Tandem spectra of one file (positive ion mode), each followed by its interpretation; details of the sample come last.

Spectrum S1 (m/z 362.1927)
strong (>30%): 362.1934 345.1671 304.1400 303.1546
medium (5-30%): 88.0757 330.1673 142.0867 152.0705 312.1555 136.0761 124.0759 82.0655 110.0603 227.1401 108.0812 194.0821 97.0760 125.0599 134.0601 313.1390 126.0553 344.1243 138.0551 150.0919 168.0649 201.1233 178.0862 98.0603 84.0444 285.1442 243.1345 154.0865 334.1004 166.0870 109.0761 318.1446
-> Ion formula C15H28N3O7+; adduct and structure open. Estimated probability 0.97. tR 0.9 min.
Peak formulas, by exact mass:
  82.0655 C5H8N+
  84.0444 C4H6NO+
  88.0757 C4H10NO+
  97.0760 C5H9N2+
  98.0603 C5H8NO+
  108.0812 C7H10N+
  109.0761 C6H9N2+
  110.0603 C6H8NO+
  124.0759 C7H10NO+
  125.0599 C7H9O2+
  126.0553 C6H8NO2+
  134.0601 C8H8NO+
  136.0761 C8H10NO+
  138.0551 C7H8NO2+
  142.0867 C7H12NO2+
  150.0919 C9H12NO+
  152.0705 C8H10NO2+
  154.0865 C8H12NO2+
  166.0870 C9H12NO2+
  168.0649 C8H10NO3+
  178.0862 C10H12NO2+
  194.0821 C10H12NO3+
  201.1233 C9H17N2O3+
  227.1401 C11H19N2O3+
  243.1345 C11H19N2O4+
  285.1442 C13H21N2O5+
  303.1546 C13H23N2O6+
  304.1400 C13H22NO7+
  312.1555 C14H22N3O5+
  313.1390 C14H21N2O6+
  330.1673 C14H24N3O6+
  345.1671 C15H25N2O7+
  362.1934 precursor

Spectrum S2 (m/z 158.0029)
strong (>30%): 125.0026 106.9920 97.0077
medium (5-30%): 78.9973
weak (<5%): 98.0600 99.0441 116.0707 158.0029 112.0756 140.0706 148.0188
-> Unknown. tR 1.2 min.

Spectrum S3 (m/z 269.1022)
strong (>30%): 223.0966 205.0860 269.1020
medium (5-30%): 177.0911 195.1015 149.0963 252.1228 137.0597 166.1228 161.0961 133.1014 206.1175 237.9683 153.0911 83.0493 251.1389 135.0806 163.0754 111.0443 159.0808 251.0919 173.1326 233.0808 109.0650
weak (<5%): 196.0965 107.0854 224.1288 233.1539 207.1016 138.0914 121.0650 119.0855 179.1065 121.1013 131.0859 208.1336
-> C13H17O6+; most likely C13H16O6 as [M+H]+. No structure assigned. Estimated probability 0.87. tR 3.7 min.
Peak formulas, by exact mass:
  83.0493 C5H7O+
  107.0854 C8H11+
  109.0650 C7H9O+
  111.0443 C6H7O2+
  119.0855 C9H11+
  121.0650 C8H9O+
  121.1013 C9H13+
  131.0859 C10H11+
  133.1014 C10H13+
  135.0806 C9H11O+
  137.0597 C8H9O2+
  149.0963 C10H13O+
  153.0911 C9H13O2+
  159.0808 C11H11O+
  161.0961 C11H13O+
  163.0754 C10H11O2+
  177.0911 C11H13O2+
  179.1065 C11H15O2+
  195.1015 C11H15O3+
  205.0860 C12H13O3+
  207.1016 C12H15O3+
  223.0966 C12H15O4+
  233.0808 C13H13O4+
  251.0919 C13H15O5+
  269.1020 precursor

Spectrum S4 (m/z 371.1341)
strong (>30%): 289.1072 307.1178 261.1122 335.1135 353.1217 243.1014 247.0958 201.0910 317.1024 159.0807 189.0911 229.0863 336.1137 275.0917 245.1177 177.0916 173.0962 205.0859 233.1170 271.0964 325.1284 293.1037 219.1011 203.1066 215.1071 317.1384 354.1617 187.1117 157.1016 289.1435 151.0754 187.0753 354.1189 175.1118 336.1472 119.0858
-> C17H23O9+; most likely C17H22O9 as [M+H]+. No structure assigned. Estimated probability 0.97. tR 4.0 min.
Peak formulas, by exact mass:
  119.0858 C9H11+
  151.0754 C9H11O2+
  157.1016 C12H13+
  159.0807 C11H11O+
  173.0962 C12H13O+
  175.1118 C12H15O+
  177.0916 C11H13O2+
  187.0753 C12H11O2+
  187.1117 C13H15O+
  189.0911 C12H13O2+
  201.0910 C13H13O2+
  203.1066 C13H15O2+
  205.0859 C12H13O3+
  215.1071 C14H15O2+
  219.1011 C13H15O3+
  229.0863 C14H13O3+
  233.1170 C14H17O3+
  243.1014 C15H15O3+
  245.1177 C15H17O3+
  247.0958 C14H15O4+
  261.1122 C15H17O4+
  271.0964 C16H15O4+
  275.0917 C15H15O5+
  289.1072 C16H17O5+
  307.1178 C16H19O6+
  317.1024 C17H17O6+
  325.1284 C16H21O7+
  335.1135 C17H19O7+

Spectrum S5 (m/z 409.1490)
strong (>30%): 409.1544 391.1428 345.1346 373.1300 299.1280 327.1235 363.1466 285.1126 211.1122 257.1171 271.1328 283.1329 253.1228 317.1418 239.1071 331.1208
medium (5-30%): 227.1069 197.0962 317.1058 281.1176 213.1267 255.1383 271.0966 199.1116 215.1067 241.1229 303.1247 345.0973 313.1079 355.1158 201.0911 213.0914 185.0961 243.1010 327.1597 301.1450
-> Unknown. tR 4.2 min.

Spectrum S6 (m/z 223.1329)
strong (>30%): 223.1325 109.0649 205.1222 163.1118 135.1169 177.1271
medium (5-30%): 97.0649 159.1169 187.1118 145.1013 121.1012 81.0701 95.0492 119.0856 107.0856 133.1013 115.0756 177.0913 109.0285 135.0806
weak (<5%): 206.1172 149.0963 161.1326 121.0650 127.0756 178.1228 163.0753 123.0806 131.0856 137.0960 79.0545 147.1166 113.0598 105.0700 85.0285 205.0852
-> Level 3: related to the [M+H]+ ion of Terrecyclic Acid, C=C1C(=O)CC2C3CCC(C(=O)O)C12CC3(C)C, with -C2H2 (-26.0157 Da). That gives C13H18O3 ([M+H]+). The link is tentative. tR 4.4 min.
Peak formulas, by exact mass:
  79.0545 C6H7+
  81.0701 C6H9+
  97.0649 C6H9O+
  105.0700 C8H9+
  107.0856 C8H11+
  109.0649 C7H9O+
  119.0856 C9H11+
  121.0650 C8H9O+
  121.1012 C9H13+
  123.0806 C8H11O+
  127.0756 C7H11O2+
  131.0856 C10H11+
  133.1013 C10H13+
  135.0806 C9H11O+
  135.1169 C10H15+
  145.1013 C11H13+
  147.1166 C11H15+
  149.0963 C10H13O+
  159.1169 C12H15+
  161.1326 C12H17+
  163.1118 C11H15O+
  177.0913 C11H13O2+
  177.1271 C12H17O+
  187.1118 C13H15O+
  205.1222 C13H17O2+
  223.1325 precursor

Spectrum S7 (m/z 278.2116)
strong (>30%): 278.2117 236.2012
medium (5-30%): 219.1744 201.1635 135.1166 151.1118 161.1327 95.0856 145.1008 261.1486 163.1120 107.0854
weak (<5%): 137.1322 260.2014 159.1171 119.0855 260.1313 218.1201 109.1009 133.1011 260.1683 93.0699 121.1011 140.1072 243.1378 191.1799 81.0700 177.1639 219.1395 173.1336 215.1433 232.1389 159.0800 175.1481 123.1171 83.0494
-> C17H28NO2+; most likely C17H27NO2 as [M+H]+. No structure assigned. Estimated probability 0.90. tR 8.1 min.
Peak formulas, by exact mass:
  81.0700 C6H9+
  83.0494 C5H7O+
  93.0699 C7H9+
  95.0856 C7H11+
  107.0854 C8H11+
  109.1009 C8H13+
  119.0855 C9H11+
  121.1011 C9H13+
  123.1171 C9H15+
  133.1011 C10H13+
  135.1166 C10H15+
  137.1322 C10H17+
  140.1072 C8H14NO+
  145.1008 C11H13+
  151.1118 C10H15O+
  159.1171 C12H15+
  161.1327 C12H17+
  163.1120 C11H15O+
  175.1481 C13H19+
  177.1639 C13H21+
  191.1799 C14H23+
  201.1635 C15H21+
  215.1433 C15H19O+
  219.1744 C15H23O+
  236.2012 C15H26NO+
  260.2014 C17H26NO+
  278.2117 precursor

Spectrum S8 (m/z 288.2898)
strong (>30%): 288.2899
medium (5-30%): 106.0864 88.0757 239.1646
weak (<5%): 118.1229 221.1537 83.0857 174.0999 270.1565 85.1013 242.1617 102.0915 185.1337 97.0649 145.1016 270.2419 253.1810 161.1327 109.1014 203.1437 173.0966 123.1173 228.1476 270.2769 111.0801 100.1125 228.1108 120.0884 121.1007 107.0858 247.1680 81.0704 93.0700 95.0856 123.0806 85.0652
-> Ion formula C17H38NO2+; adduct and structure open. Estimated probability 0.99. tR 9.0 min.
Candidates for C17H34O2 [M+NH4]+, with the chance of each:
  Methyl hexadecanoate, CCCCCCCCCCCCCCCC(=O)OC: 28%
  FA 17:0, CCCCCCCCCCCCCCCCC(=O)O: 19%
  none of these: 53%
Peak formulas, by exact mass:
  83.0857 C6H11+
  85.1013 C6H13+
  88.0757 C4H10NO+
  97.0649 C6H9O+
  100.1125 C6H14N+
  102.0915 C5H12NO+
  106.0864 C4H12NO2+
  109.1014 C8H13+
  111.0801 C7H11O+
  118.1229 C6H16NO+
  123.1173 C9H15+
  288.2899 precursor

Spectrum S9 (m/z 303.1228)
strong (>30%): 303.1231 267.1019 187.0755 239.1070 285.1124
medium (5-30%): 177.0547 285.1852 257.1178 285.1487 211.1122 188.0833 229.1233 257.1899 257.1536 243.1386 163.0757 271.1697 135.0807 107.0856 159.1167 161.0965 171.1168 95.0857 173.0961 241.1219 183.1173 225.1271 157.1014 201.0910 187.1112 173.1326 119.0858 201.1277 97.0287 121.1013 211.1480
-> Ion formula C17H19O5+; adduct and structure open. Estimated probability 1.00. tR 9.4 min.
Peak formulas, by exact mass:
  95.0857 C7H11+
  97.0287 C5H5O2+
  107.0856 C8H11+
  119.0858 C9H11+
  121.1013 C9H13+
  135.0807 C9H11O+
  157.1014 C12H13+
  159.1167 C12H15+
  161.0965 C11H13O+
  163.0757 C10H11O2+
  171.1168 C13H15+
  173.0961 C12H13O+
  173.1326 C13H17+
  177.0547 C10H9O3+
  183.1173 C14H15+
  187.0755 C12H11O2+
  187.1112 C13H15O+
  188.0833 C12H12O2+•
  201.0910 C13H13O2+
  201.1277 C14H17O+
  211.1122 C15H15O+
  225.1271 C16H17O+
  229.1233 C15H17O2+
  239.1070 C16H15O2+
  241.1219 C16H17O2+
  257.1178 C16H17O3+
  267.1019 C17H15O3+
  285.1124 C17H17O4+
  303.1231 precursor

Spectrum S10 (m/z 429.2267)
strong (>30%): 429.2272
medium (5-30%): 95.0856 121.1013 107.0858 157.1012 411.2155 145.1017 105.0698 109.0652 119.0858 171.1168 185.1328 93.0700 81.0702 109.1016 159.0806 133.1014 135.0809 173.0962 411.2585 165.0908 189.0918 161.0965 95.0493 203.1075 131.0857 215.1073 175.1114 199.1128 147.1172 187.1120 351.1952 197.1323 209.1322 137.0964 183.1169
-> Ion formula C25H33O6+; adduct and structure open. Estimated probability 1.00. tR 10.0 min.
Peak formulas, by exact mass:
  81.0702 C6H9+
  93.0700 C7H9+
  95.0493 C6H7O+
  95.0856 C7H11+
  105.0698 C8H9+
  107.0858 C8H11+
  109.0652 C7H9O+
  109.1016 C8H13+
  119.0858 C9H11+
  121.1013 C9H13+
  131.0857 C10H11+
  133.1014 C10H13+
  135.0809 C9H11O+
  137.0964 C9H13O+
  145.1017 C11H13+
  147.1172 C11H15+
  157.1012 C12H13+
  159.0806 C11H11O+
  161.0965 C11H13O+
  165.0908 C10H13O2+
  171.1168 C13H15+
  173.0962 C12H13O+
  175.1114 C12H15O+
  183.1169 C14H15+
  185.1328 C14H17+
  187.1120 C13H15O+
  189.0918 C12H13O2+
  197.1323 C15H17+
  199.1128 C14H15O+
  203.1075 C13H15O2+
  209.1322 C16H17+
  215.1073 C14H15O2+
  351.1952 C23H27O3+
  411.2155 C25H31O5+
  429.2272 precursor

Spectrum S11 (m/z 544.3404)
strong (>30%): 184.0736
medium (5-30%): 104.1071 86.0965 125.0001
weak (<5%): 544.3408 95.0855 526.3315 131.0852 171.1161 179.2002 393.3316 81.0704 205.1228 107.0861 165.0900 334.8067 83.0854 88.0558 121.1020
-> [M+H]+ of LPC 20:4, C28H50NO7P (rule-based lipid annotation). tR 10.0 min.
Peak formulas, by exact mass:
  86.0965 C5H12N+
  104.1071 C5H14NO+
  125.0001 C2H6O4P+
  184.0736 C5H15NO4P+
  544.3408 precursor

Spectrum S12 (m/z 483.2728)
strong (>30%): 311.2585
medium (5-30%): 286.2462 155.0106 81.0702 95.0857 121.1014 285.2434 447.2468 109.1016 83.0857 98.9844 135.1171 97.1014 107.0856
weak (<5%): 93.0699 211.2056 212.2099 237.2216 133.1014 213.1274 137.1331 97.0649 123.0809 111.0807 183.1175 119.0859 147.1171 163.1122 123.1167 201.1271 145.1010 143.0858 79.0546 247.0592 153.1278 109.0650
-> C22H44O9P+; most likely C22H43O9P as [M+H]+. No structure assigned. Class: Glycerophospholipids. Estimated probability 0.94. tR 10.1 min.
Peak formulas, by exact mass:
  81.0702 C6H9+
  83.0857 C6H11+
  93.0699 C7H9+
  95.0857 C7H11+
  97.1014 C7H13+
  98.9844 H4O4P+
  107.0856 C8H11+
  109.1016 C8H13+
  121.1014 C9H13+
  135.1171 C10H15+
  155.0106 C3H8O5P+
  211.2056 C14H27O+
  285.2434 C17H33O3+
  311.2585 C19H35O3+

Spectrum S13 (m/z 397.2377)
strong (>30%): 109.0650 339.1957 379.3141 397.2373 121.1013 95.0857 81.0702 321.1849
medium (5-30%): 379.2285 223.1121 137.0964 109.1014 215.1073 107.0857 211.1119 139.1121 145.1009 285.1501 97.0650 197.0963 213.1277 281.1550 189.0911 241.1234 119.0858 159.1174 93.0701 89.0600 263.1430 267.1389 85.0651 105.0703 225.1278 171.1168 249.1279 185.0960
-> Ion formula C25H33O4+; adduct and structure open. Estimated probability 1.00. tR 10.4 min.
Peak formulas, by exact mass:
  81.0702 C6H9+
  85.0651 C5H9O+
  93.0701 C7H9+
  95.0857 C7H11+
  97.0650 C6H9O+
  105.0703 C8H9+
  107.0857 C8H11+
  109.0650 C7H9O+
  109.1014 C8H13+
  119.0858 C9H11+
  121.1013 C9H13+
  137.0964 C9H13O+
  139.1121 C9H15O+
  145.1009 C11H13+
  159.1174 C12H15+
  171.1168 C13H15+
  185.0960 C13H13O+
  189.0911 C12H13O2+
  197.0963 C14H13O+
  211.1119 C15H15O+
  213.1277 C15H17O+
  215.1073 C14H15O2+
  223.1121 C16H15O+
  225.1278 C16H17O+
  241.1234 C16H17O2+
  249.1279 C18H17O+
  263.1430 C19H19O+
  267.1389 C18H19O2+
  321.1849 C22H25O2+
  339.1957 C22H27O3+
  379.2285 C25H31O3+
  397.2373 precursor

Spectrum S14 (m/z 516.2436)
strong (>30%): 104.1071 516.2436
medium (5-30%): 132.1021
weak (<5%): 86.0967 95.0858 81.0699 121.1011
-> Level 4: C24H38NO11+. tR 10.4 min.

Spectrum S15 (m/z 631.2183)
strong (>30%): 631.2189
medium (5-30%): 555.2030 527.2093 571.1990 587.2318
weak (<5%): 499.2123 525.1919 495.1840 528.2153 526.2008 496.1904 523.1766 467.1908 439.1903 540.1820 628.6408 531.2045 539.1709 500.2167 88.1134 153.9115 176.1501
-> C36H31N4O7+; most likely C36H30N4O7 as [M+H]+. No structure assigned. Class: Tetrapyrroles and derivatives. Estimated probability 0.95. tR 11.3 min.
Candidates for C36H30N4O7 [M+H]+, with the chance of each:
  C=CC1=C(C(=O)OC)c2cc3[nH]c(cc4nc(c5c6[nH]c(cc1n2)c(C)c6C(=O)C5C(=O)OC)C(C=CC(=O)O)=C4C)c(C)c3C=C: 24%
  C=CC1=C(C(=O)OC)c2cc3[nH]c(cc4nc(c5c6[nH]c(cc1n2)c(C)c6C(=O)C5C(=O)O)C(C=CC(=O)OC)=C4C)c(C)c3C=C (in silico): 9%
  C=CC1=C(C)C2=CC3=NC(=C4C5=NC(=C(C)C5=C(O)C4C(=O)OC)C=c4[nH]c(c(CC(=O)O)c4C=C)=CC1=N2)C(C=CC(=O)O)=C3C: 4%
  none of these: 63%
Peak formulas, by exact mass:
  439.1903 C29H27O4+
  495.1840 C34H25NO3+•
  496.1904 C34H26NO3+
  526.2008 C35H28NO4+
  527.2093 C33H27N4O3+
  539.1709 C33H23N4O4+
  540.1820 C35H26NO5+
  555.2030 C34H27N4O4+
  571.1990 C34H27N4O5+
  631.2189 precursor

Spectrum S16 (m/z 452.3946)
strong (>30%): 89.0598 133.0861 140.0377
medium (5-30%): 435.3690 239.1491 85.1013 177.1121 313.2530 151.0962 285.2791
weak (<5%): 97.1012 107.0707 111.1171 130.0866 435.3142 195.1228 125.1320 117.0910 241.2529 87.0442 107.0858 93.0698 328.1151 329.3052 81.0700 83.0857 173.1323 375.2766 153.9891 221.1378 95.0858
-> C24H54NO6+; most likely C24H50O6 as [M+NH4]+. No structure assigned. Class: Organooxygen compounds. Estimated probability 0.97. tR 11.4 min.
Candidates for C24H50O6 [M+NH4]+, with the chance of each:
  CCCCCCCCCCCCCCOCCOCCOCCOCCOCCO: 46%
  none of these: 54%
Peak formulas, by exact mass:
  85.1013 C6H13+
  97.1012 C7H13+
  151.0962 C6H15O4+
  239.1491 C10H23O6+
  435.3690 C24H51O6+

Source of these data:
Source given for the study: environmental samples
Mass spectrometer: Q Exactive
Study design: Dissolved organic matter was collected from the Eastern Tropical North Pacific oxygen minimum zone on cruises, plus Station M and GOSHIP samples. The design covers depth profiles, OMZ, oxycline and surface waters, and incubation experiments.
Extract: solid phase extraction (PPL), methanol
Material: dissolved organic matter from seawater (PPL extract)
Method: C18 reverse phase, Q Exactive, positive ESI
Dataset: Lab ETNP 2017 and 2018
Tags: DOM, marine metabolomes
